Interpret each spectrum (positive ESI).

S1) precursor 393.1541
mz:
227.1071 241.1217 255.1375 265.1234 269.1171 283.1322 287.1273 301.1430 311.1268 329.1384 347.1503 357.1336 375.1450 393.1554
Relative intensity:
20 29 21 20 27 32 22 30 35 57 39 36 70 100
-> Ion formula C20H25O8+; adduct and structure open. Confidence 1.00. Observed at 4.7 min.
Fragment ions: 393.1554 precursor | 375.1450 C20H23O7+ | 357.1336 C20H21O6+ | 347.1503 C19H23O6+ | 329.1384 C19H21O5+ | 311.1268 C19H19O4+ | 301.1430 C18H21O4+ | 287.1273 C17H19O4+ | 283.1322 C18H19O3+ | 269.1171 C17H17O3+ | 265.1234 C18H17O2+ | 255.1375 C17H19O2+ | 241.1217 C16H17O2+ | 227.1071 C15H15O2+

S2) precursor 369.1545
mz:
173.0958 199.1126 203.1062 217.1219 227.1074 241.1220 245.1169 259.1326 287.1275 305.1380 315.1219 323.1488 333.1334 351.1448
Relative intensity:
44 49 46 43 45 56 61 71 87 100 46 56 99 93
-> Likely formula C18H24O8 ([M+H]+, ion C18H25O8+). Confidence 0.96. Observed at 4.8 min.
Fragment ions: 351.1448 C18H23O7+ | 333.1334 C18H21O6+ | 323.1488 C17H23O6+ | 315.1219 C18H19O5+ | 305.1380 C17H21O5+ | 287.1275 C17H19O4+ | 259.1326 C16H19O3+ | 245.1169 C15H17O3+ | 241.1220 C16H17O2+ | 227.1074 C15H15O2+ | 217.1219 C14H17O2+ | 203.1062 C13H15O2+ | 199.1126 C14H15O+ | 173.0958 C12H13O+

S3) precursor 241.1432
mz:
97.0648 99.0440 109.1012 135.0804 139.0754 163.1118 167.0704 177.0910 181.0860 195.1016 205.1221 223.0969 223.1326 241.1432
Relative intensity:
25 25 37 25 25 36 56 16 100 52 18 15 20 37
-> Likely formula C13H20O4 ([M+H]+, ion C13H21O4+). Confidence 0.97. Observed at 4.8 min.
Fragment ions: 241.1432 precursor | 223.1326 C13H19O3+ | 205.1221 C13H17O2+ | 195.1016 C11H15O3+ | 181.0860 C10H13O3+ | 177.0910 C11H13O2+ | 167.0704 C9H11O3+ | 163.1118 C11H15O+ | 139.0754 C8H11O2+ | 135.0804 C9H11O+ | 109.1012 C8H13+ | 99.0440 C5H7O2+ | 97.0648 C6H9O+

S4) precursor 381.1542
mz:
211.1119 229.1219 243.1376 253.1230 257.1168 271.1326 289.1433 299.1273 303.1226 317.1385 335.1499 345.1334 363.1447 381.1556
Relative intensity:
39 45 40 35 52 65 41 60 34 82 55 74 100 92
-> Likely formula C19H24O8 ([M+H]+, ion C19H25O8+). Confidence 0.96. Observed at 4.8 min.
Fragment ions: 381.1556 precursor | 363.1447 C19H23O7+ | 345.1334 C19H21O6+ | 335.1499 C18H23O6+ | 317.1385 C18H21O5+ | 303.1226 C17H19O5+ | 299.1273 C18H19O4+ | 289.1433 C17H21O4+ | 271.1326 C17H19O3+ | 257.1168 C16H17O3+ | 253.1230 C17H17O2+ | 243.1376 C16H19O2+ | 229.1219 C15H17O2+ | 211.1119 C15H15O+

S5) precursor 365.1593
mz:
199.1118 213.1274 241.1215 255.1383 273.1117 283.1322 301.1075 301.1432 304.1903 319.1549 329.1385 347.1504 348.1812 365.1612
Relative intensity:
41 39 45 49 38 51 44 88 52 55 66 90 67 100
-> Likely formula C19H24O7 ([M+H]+, ion C19H25O7+). Confidence 0.92. Observed at 4.8 min.
Fragment ions: 365.1612 precursor | 347.1504 C19H23O6+ | 329.1385 C19H21O5+ | 319.1549 C18H23O5+ | 301.1432 C18H21O4+ | 301.1075 C17H17O5+ | 283.1322 C18H19O3+ | 273.1117 C16H17O4+ | 255.1383 C17H19O2+ | 241.1215 C16H17O2+ | 213.1274 C15H17O+ | 199.1118 C14H15O+

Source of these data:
Source given for the study: environmental samples
Mass spectrometer: Q Exactive
Extract: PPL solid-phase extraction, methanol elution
Material: seawater dissolved organic matter
Latitude and longitude as deposited: 34.85 N, 121.59 W
Method: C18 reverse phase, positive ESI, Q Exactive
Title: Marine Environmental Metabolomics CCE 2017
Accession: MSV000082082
